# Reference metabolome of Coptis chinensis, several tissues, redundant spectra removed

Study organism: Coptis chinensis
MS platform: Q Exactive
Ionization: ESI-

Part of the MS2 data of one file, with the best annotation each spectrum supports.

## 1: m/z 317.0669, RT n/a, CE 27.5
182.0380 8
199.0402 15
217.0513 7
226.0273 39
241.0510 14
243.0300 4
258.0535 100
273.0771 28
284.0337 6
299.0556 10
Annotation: Ion C16H13O7-, likely [M-H]- of C16H14O7; structure open.
Possible structures for C16H14O7 [M-H]- (probability): Proserin A, COC(=O)c1cc(OC)c2c3c1OC(C)=CC(O)=C3COC2=O: 8%; COc1cc(O)cc(C2OC(=O)c3c(O)cc(C)c(O)c32)c1O: 6%; COC(=O)c1cc(O)c(-c2cc(C(=O)OC)ccc2O)c(O)c1 (in silico): 5%; COC(=O)c1c(OC)ccc(O)c1-c1c(O)cccc1C(=O)O: 4%; not listed: 77%

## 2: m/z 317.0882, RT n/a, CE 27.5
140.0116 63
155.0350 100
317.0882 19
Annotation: Ion C13H17O9-, likely [M-H]- of C13H18O9; structure open.

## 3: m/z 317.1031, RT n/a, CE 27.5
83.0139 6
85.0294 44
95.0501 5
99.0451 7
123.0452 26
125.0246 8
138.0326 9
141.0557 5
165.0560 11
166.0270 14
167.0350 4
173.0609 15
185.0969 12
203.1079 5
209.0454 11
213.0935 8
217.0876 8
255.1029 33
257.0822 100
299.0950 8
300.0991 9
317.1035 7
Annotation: Fragments: 257.0822 C15H13O4-, 85.0294 C4H5O2-. Ion formula C17H17O6-; adduct and structure open.
